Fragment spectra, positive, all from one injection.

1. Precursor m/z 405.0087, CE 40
97.0283/100 (C5H5O2+)
69.0335/5 (C4H5O+)
114.0661/5
113.0343/4
176.9949/3
72.0807/3
154.9545/2
231.8952/2
Best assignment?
Uridine 5'-diphosphate, O=c1ccn(C2OC(COP(=O)(O)OP(=O)(O)O)C(O)C2O)c(=O)[nH]1 or a close isomer (C9H14N2O12P2, [M+H]+). Likely class: Pyrimidine nucleotides. Observed at 584 s.

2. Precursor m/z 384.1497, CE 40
138.0548/100 (C7H8NO2+)
204.0865/50 (C8H14NO5+)
126.0551/39 (C6H8NO2+)
144.0655/27 (C6H10NO3+)
186.0755/22 (C8H12NO4+)
168.0648/19 (C8H10NO3+)
84.0443/18 (C4H6NO+)
96.0444/12 (C5H6NO+)
98.0602/7 (C5H8NO+)
292.2912/5
133.8935/5
92.8880/5
56.9053/4
What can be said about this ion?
Gal.beta.1-4GlcNAc, CC(=O)NC1C(O)OC(CO)C(OC2OC(CO)C(O)C(O)C2O)C1O or a close isomer (C14H25NO11, [M+H]+). Likely class: Organooxygen compounds. Observed at 585 s.
Candidates for C14H25NO11 [M+H]+, with the chance of each: 27% Gal.beta.1-4GlcNAc, CC(=O)NC1C(O)OC(CO)C(OC2OC(CO)C(O)C(O)C2O)C1O | 14% Glycan Lacto-N-biose, CC(=O)NC1C(O)OC(CO)C(O)C1OC1OC(CO)C(O)C(O)C1O | 7% beta-Galp-(1->6)-GlcNAcp, CC(=O)NC1C(O)OC(COC2OC(CO)C(O)C(O)C2O)C(O)C1O | 3% beta-GalpNAc-(1->2)-Galp, CC(=O)NC1C(OC2C(O)OC(CO)C(O)C2O)OC(CO)C(O)C1O | 49% something else

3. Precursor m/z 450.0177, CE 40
200.9324/100
296.9523/40
136.0618/35 (C5H6N5+ protonated adenine)
97.0284/34 (C5H5O2+)
250.0930/32
450.0171/27 (precursor)
216.9867/22 (C5H7NaO6P+)
314.9628/16
227.9285/11
120.9662/9
198.9765/6 (C5H5NaO5P+)
304.2739/5
268.8899/4
119.0107/4
227.8923/3
76.1010/3
Annotation?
[M+Na]+, C10H15N5O10P2, Nc1ncnc2c1ncn2C1OC(COP(=O)(O)OP(=O)(O)O)C(O)C1O, Adenosine 5'-diphosphate [level 2]. Compound class: Nucleosides, nucleotides, and analogues / Purine nucleotides. Observed at 585 s.

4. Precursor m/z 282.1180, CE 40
120.0655/100 (C4H10NO3+)
74.0600/45 (C3H8NO+)
102.0548/26 (C4H8NO2+)
85.0282/20 (C4H5O2+)
282.1177/16 (precursor)
98.0599/16 (C5H8NO+)
246.0956/15
162.0767/13 (C6H12NO4+)
56.0496/13 (C3H6N+)
264.1078/11 (C10H18NO7+ (H2O lost))
144.0655/9 (C6H10NO3+)
69.0335/9 (C4H5O+)
116.0706/8 (C5H10NO2+)
111.0806/7 (C7H11O+)
96.9670/6
111.0723/6
249.9967/5
What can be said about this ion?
Ion C10H20NO8+, likely [M+H]+ of C10H19NO8; structure open. Observed at 586 s.
Candidates for C10H19NO8 [M+H]+, with the chance of each: 17% CC(O)C(NC1OC(CO)C(O)C(O)C1O)C(=O)O | 10% O-(alpha-mannosyl)-threonine, CC(OC1OC(CO)C(O)C(O)C1O)C(N)C(=O)O | 5% CC(O)C(NC1(CO)OC(CO)C(O)C1O)C(=O)O | 68% something else

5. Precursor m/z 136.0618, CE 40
136.0617/100 (precursor)
119.0351/5 (C5H3N4+ (NH3 lost))
109.0105/2
94.0396/1 (C4H4N3+ (CH2N2 lost))
Identity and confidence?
Composition C5H6N5+; not identified further. May be an in-source fragment. Observed at 587 s.

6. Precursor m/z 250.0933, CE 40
250.0932/100 (precursor)
97.0284/55 (C5H5O2+)
136.0617/27 (C5H6N5+)
227.1974/4
69.0333/2 (C4H5O+)
162.0768/1
135.0536/1
162.0998/1
160.9659/1
152.0214/1
156.9892/1
196.8444/1
135.0640/1
77.0274/1
232.0796/1
106.8938/1
Which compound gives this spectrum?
Composition C10H12N5O3+; not identified further. Observed at 589 s.

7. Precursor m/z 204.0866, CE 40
138.0549/100 (C7H8NO2+ (CH6O3 lost))
144.0653/47 (C6H10NO3+ (C2H4O2 lost))
126.0548/41 (C6H8NO2+ (C2H6O3 lost))
96.0442/20 (C5H6NO+)
84.0443/18 (C4H6NO+)
186.0756/14 (C8H12NO4+ (H2O lost))
168.0656/13 (C8H10NO3+ (2 H2O lost))
98.0600/13 (C5H8NO+)
124.0872/8
97.0284/8 (C5H5O2+)
204.0861/7 (precursor)
109.0282/6 (C6H5O2+ (C2H9NO3 lost))
85.0284/5 (C4H5O2+)
60.0445/5 (C2H6NO+)
81.0334/4 (C5H5O+)
80.0492/3
99.0439/3
127.0391/3
108.0442/2
72.0448/2
149.8550/2
169.2211/2
What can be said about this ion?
Composition C8H14NO5+; not identified further. Likely class: Organooxygen compounds. Observed at 589 s.

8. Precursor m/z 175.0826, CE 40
60.0557/100
87.0552/83 (C3H7N2O+ (C2H4N2O2 lost))
175.0830/75 (precursor)
158.0564/44 (C5H8N3O3+ (NH3 lost))
116.0343/32 (C4H6NO3+ (CH5N3 lost))
114.0912/25
98.9841/21
112.0507/20 (C4H6N3O+ (CH5NO2 lost))
70.0286/14 (C3H4NO+)
88.0392/13 (C3H6NO2+ (C2H5N3O lost))
115.0499/11 (C4H7N2O2+ (CH4N2O lost))
99.0076/11
98.0238/11 (C4H4NO2+ (CH7N3O lost))
95.0255/10
98.0350/9 (C3H4N3O+ (C2H7NO2 lost))
133.0609/9 (C4H9N2O3+ (CH2N2 lost))
74.0234/8 (C2H4NO2+)
156.9814/8
140.0455/7 (C5H6N3O2+ (H2O + NH3 lost))
97.0047/7
157.0719/6 (C5H9N4O2+ (H2O lost))
116.0435/6
Annotation?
Ion C5H11N4O3+, likely [M+H]+ of C5H10N4O3; structure open. Likely class: Carboxylic acids and derivatives. Observed at 589 s.
Candidates for C5H10N4O3 [M+H]+, with the chance of each: 14% N=C(N)NC(CC(N)=O)C(=O)O (in silico) | 8% N=C(N)NC(=O)CC(N)C(=O)O (in silico) | 78% something else

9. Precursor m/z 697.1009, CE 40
137.0457/100 (C5H5N4O+)
349.0537/17
97.0282/6 (C5H5O2+)
233.0659/1
136.0621/1
What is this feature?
Composition C20H27N8O16P2+; not identified further. Likely class: Purine nucleotides. Observed at 590 s.
Candidates for C10H13N4O8P [2M+H]+, with the chance of each: 30% Inosine-5'-monophosphate, O=c1nc[nH]c2c1ncn2C1OC(COP(=O)(O)O)C(O)C1O | 70% something else

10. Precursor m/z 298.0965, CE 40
136.0617/100 (C5H6N5+ protonated adenine)
298.0970/19 (precursor)
61.0108/10 (C2H5S+)
97.0283/5 (C5H5O2+)
75.0262/4 (C3H7S+)
145.0319/4 (C6H9O2S+)
163.0426/3 (C6H11O3S+ (*C1OC(CSC)C(O)C1O))
103.0214/2 (C4H7OS+)
Which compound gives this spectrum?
C11H15N5O3S, seen as [M+H]+. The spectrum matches 5'-methylthioadenosine, CSCC1OC(n2cnc3c(N)ncnc32)C(O)C1O (MSI level 2). (Nucleosides, nucleotides, and analogues / 5-deoxyribonucleosides). Observed at 590 s.

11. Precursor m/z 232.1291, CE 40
130.0499/100 (C5H8NO3+)
147.0763/81 (C5H11N2O3+ (C4H7NO lost))
84.0443/70 (C4H6NO+)
198.0760/56
215.1025/42 (C9H15N2O4+ (NH3 lost))
86.0601/26 (C4H8NO+)
232.1289/25 (precursor)
101.0709/21 (C4H9N2O+)
152.0701/15 (C8H10NO2+ (CH8N2O2 lost))
124.0758/14 (C7H10NO+)
69.0336/9 (C4H5O+)
102.0550/5 (C4H8NO2+)
104.0708/5 (C4H10NO2+)
169.0975/4
170.0814/4
Identity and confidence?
Ion C9H18N3O4+, likely [M+H]+ of C9H17N3O4; structure open. Observed at 591 s.
Candidates for C9H17N3O4 [M+H]+, with the chance of each: 22% 5-amino-2-(4-aminobutanoylamino)-5-oxopentanoic acid, NCCCC(=O)NC(CCC(N)=O)C(=O)O (in silico) | 78% something else

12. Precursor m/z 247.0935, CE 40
136.0618/100 (C5H6N5+)
124.0868/60
247.0939/36 (precursor)
230.1024/13
149.0707/7 (C8H9N2O+ (C2H2N4O lost))
162.0763/6 (C7H8N5+ (C3H3NO2 lost))
98.0599/4 (C5H8NO+)
116.0706/4
184.0974/4
230.0666/3
166.0854/3
112.0392/3
148.0612/3
86.0599/3
144.0654/3
69.0337/2
212.0929/2
148.0872/2
84.0442/2
121.0759/2
229.0826/2
190.0722/2
What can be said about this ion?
Best ion formula, uncertain: C10H11N6O2+. Observed at 592 s.
Candidates for C10H10N6O2 [M+H]+, with the chance of each: 7% O=C1CCC(C(=O)Nc2ncnc3nc[nH]c23)N1 (in silico) | 3% O=C1CC(C(=O)Nc2ncnc3nc[nH]c23)CN1 (in silico) | 90% something else

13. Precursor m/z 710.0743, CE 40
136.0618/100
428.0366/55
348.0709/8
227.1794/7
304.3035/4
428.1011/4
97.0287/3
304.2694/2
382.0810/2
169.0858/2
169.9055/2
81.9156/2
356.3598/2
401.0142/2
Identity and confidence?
No annotation. Observed at 592 s.

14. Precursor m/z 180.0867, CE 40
180.0871/100 (precursor)
99.0441/84 (C5H7O2+ (CH7NO3 lost))
117.0544/76 (C5H9O3+ (CH5NO2 lost))
98.0599/62 (C5H8NO+ (CH6O4 lost))
116.0703/43 (C5H10NO2+ (CH2O2 + H2O lost))
134.0811/39 (C5H12NO3+ (CH2O2 lost))
69.0335/30 (C4H5O+)
89.0597/24 (C4H9O2+ (C2H5NO3 lost))
162.0759/23 (C6H12NO4+ (H2O lost))
74.0236/15 (C2H4NO2+)
144.0651/15 (C6H10NO3+ (2 H2O lost))
152.1076/14
138.0577/14
163.1332/14
68.0501/12 (C4H6N+)
70.0653/12 (C4H8N+)
92.9145/11
85.0282/11 (C4H5O2+ (C2H9NO3 lost))
81.0335/11 (C5H5O+ (CH9NO4 lost))
What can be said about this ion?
Ion C6H14NO5+, likely [M+H]+ of C6H13NO5; structure open. Likely class: Carboxylic acids and derivatives. Observed at 594 s.
Candidates for C6H13NO5 [M+H]+, with the chance of each: 4% 2-amino-4,5-dihydroxy-4-(hydroxymethyl)pentanoic acid, NC(CC(O)(CO)CO)C(=O)O | 3% NC(C(=O)O)C(O)CC(O)CO (in silico) | 3% 2-amino-4,5,6-trihydroxyhexanoic acid, NC(CC(O)C(O)CO)C(=O)O (in silico) | 90% something else

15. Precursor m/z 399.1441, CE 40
250.0932/100 (C10H12N5O3+ (*CC1OC(n2cnc3c(N)ncnc32)C(O)C1O))
136.0618/89 (C5H6N5+ protonated adenine)
97.0283/61 (C5H5O2+)
102.0549/30 (C4H8NO2+ (*CCC(N)C(=O)O))
298.0964/16 (C11H16N5O3S+)
56.0495/11 (C3H6N+)
264.0895/6 (C10H18NO5S+)
69.0334/5 (C4H5O+)
74.0599/5 (C3H8NO+)
399.1432/5 (precursor)
74.0233/4 (C2H4NO2+)
61.0107/4 (C2H5S+)
310.6886/3
217.7859/3
118.0386/2
62.9042/2
What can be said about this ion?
[M]+ of S-adenosyl-L-methionine (C15H23N6O5S); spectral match. C[S+](CCC(N)C(=O)O)CC1OC(n2cnc3c(N)ncnc32)C(O)C1O. (Nucleosides, nucleotides, and analogues / 5-deoxyribonucleosides). Observed at 594 s.

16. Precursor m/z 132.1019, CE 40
90.0549/100 (C3H8NO2+ (C3H6 lost))
132.1018/92 (precursor)
114.0913/21 (C6H12NO+ (H2O lost))
88.0755/9 (C4H10NO+ (C2H4O lost))
70.0651/9 (C4H8N+ (C2H6O2 lost))
87.0550/3
114.0658/2
115.0500/2
84.0809/2
86.0600/1
86.0963/1
65.0278/1
86.0717/1
What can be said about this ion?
Composition C6H14NO2+; not identified further. Observed at 594 s.

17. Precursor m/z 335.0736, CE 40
98.9841/100 (H4O4P+)
261.0365/23 (C6H14O9P+ (C3H6O2 lost))
173.0209/22 (C3H10O6P+)
335.0728/17 (precursor)
109.0282/13 (C6H5O2+)
81.0333/8 (C5H5O+)
270.8913/4
163.0595/4
127.0389/3
99.0438/3
123.0555/2
85.0281/2
155.0101/2
57.0338/2
232.7349/2
168.2013/1
252.8823/1
90.9865/1
52.9084/1
Best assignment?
Ion C9H20O11P+, likely [M+H]+ of C9H19O11P; structure open. Likely class: Glycerophospholipids. Observed at 599 s.
Candidates for C9H19O11P [M+H]+, with the chance of each: 39% Glycerylphosphoinositol, O=P(O)(OCC(O)CO)OC1C(O)C(O)C(O)C(O)C1O | 4% O=P(O)(OCC(O)CO)OC1OC(CO)C(O)C(O)C1O | 3% O=P(O)(OC(CO)CO)OC1C(O)C(O)C(O)C(O)C1O (in silico) | 54% something else

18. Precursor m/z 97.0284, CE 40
97.0284/100 (precursor)
69.0334/39 (C4H5O+ (CO lost))
79.0543/8
69.0700/5
55.0545/4
66.9440/4
57.9677/3
88.0593/3
What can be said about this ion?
Composition C5H5O2+; not identified further. Observed at 600 s.
Candidates for C5H4O2 [M+H]+, with the chance of each: 17% Furfural, O=Cc1ccco1 | 8% 3-Furaldehyde, O=Cc1ccoc1 | 4% 2-Pyrone, O=c1cccco1 | 3% 4-Pyrone, O=c1ccocc1 | 68% something else

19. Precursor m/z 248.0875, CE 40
97.0283/100 (C5H5O2+)
186.0332/51
150.0111/51
87.0551/40 (C3H7N2O+)
231.0610/30 (C8H11N2O6+ (NH3 lost))
124.0868/23 (C6H10N3+)
70.0288/22 (C3H4NO+)
214.0348/20
248.0873/17 (precursor)
88.0394/17 (C3H6NO2+)
124.0397/15 (C6H6NO2+)
189.0502/14 (C6H9N2O5+ (C2H5NO lost))
74.0233/14 (C2H4NO2+)
133.0605/13 (C4H9N2O3+)
225.0450/13
168.0224/12
213.0503/11 (C8H9N2O5+ (H2O + NH3 lost))
185.0558/11 (C7H9N2O4+ (CH5NO2 lost))
98.9842/10
231.9472/10
143.0450/10 (C5H7N2O3+)
213.0162/10
Best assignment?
Composition C8H14N3O6+; not identified further. Observed at 602 s.
Candidates, with the chance of each: 30% Streptozotocin, CN(N=O)C(=O)NC1C(O)OC(CO)C(O)C1O as [M+H-H2O]+ | 10% aspartylasparagine, NC(=O)CC(NC(=O)C(N)CC(=O)O)C(=O)O as [M+H]+ | 9% Asn-Asp, NC(=O)CC(N)C(=O)NC(CC(=O)O)C(=O)O as [M+H]+ | 51% something else

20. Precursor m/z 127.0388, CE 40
81.0334/100 (C5H5O+ (CH2O2 lost))
81.0697/52
109.0284/51 (C6H5O2+ (H2O lost))
109.0648/36
127.0388/34 (precursor)
109.1010/15
85.0283/10 (C4H5O2+ (C2H2O lost))
71.0492/8 (C4H7O+ (C2O2 lost))
99.0441/8 (C5H7O2+ (CO lost))
84.0808/7
53.0387/7 (C4H5+ (C2H2O3 lost))
55.0544/7 (C4H7+ (C2O3 lost))
104.9296/7
79.0541/6
85.0646/6
What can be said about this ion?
Composition C6H7O3+; not identified further. Observed at 602 s.

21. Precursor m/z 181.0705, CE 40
81.0334/100 (C5H5O+)
109.0283/80 (C6H5O2+ (H8O4 lost))
85.0283/16 (C4H5O2+ (C2H8O4 lost))
69.0334/16 (C4H5O+)
99.0439/5 (C5H7O2+ (CH6O4 lost))
127.0392/4 (C6H7O3+ (3 H2O lost))
71.0490/4 (C4H7O+)
53.0387/4 (C4H5+)
116.9718/3
57.0336/3 (C3H5O+)
93.0697/2
145.0492/2 (C6H9O4+ (2 H2O lost))
107.0854/2
121.1011/2
163.0591/2 (C6H11O5+ (H2O lost))
163.1112/2
163.1481/1
55.0545/1
123.0807/1
135.0801/1
139.9891/1
77.8713/1
Which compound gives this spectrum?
Level 3: C6H12O6 | [M+H]+ | myo-Inositol or isomer | OC1C(O)C(O)C(O)C(O)C1O. Class: Organic oxygen compounds / Organooxygen compounds. Observed at 602 s.

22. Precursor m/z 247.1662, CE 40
124.0867/100 (C6H10N3+)
149.0712/11
230.1026/6
136.0619/6 (C5H6N5+)
148.0870/5 (C8H10N3+ (C4H9N3 lost))
98.0596/4
184.0965/4
185.0370/4
232.8914/3
149.0160/3
136.8836/3
205.9293/3
61.9131/3
83.0601/2
96.9210/2
155.8897/2
Identity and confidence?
Composition C12H19N6+; not identified further. Observed at 605 s.

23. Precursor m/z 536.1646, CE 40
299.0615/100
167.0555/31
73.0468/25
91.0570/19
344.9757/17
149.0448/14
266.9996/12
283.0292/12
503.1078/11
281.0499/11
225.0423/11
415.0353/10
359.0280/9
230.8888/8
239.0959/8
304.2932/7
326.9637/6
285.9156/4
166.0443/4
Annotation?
Unknown. Observed at 608 s.

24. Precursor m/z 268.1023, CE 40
106.0497/100 (C3H8NO3+)
60.0443/35 (C2H6NO+)
85.0284/26 (C4H5O2+)
136.0613/22
88.0392/11 (C3H6NO2+)
97.0281/9 (C5H5O2+)
268.1022/9 (precursor)
148.0602/6 (C5H10NO4+)
127.0385/6 (C6H7O3+)
81.0334/5 (C5H5O+)
250.0903/5
130.0503/5 (C5H8NO3+)
109.0282/5 (C6H5O2+)
213.8598/5
95.0854/4 (C7H11+)
84.0442/4 (C4H6NO+)
176.1613/4
64.8858/4
77.0963/4
65.9048/4
What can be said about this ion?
Composition C9H18NO8+; not identified further. Observed at 610 s.

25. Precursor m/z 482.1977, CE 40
126.0548/100 (C6H8NO2+)
84.0444/77 (C4H6NO+)
133.0607/77 (C4H9N2O3+)
226.9820/52
336.1389/48 (C12H22N3O8+)
204.0873/44 (C8H14NO5+)
304.3004/22
87.0555/13 (C3H7N2O+)
138.0548/12 (C7H8NO2+)
304.2642/11
168.0655/10 (C8H10NO3+)
395.1057/8
Best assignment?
Ion C18H32N3O12+, likely [M+H]+ of C18H31N3O12; structure open. Observed at 614 s.
Candidates for C18H31N3O12 [M+H]+, with the chance of each: 33% CC(=O)NC1C(NC(=O)CC(N)C(=O)O)OC(COC2OC(C)C(O)C(O)C2O)C(O)C1O | 3% CC(=O)NC1C(O)C(O)C(CO)OC1N(C(CC(N)=O)C(=O)O)C1OC(C)C(O)C(O)C1O | 64% something else

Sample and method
Mass spectrometer: Thermo Q Exactive HF-X Orbitrap
Sample metadata: method: data-dependent MS/MS, positive mode; run type: pooled QC; material: Brain; chromatography: HILIC; SeQuant ZIC- pHILIC (150 x 2.1mm,5um)
Data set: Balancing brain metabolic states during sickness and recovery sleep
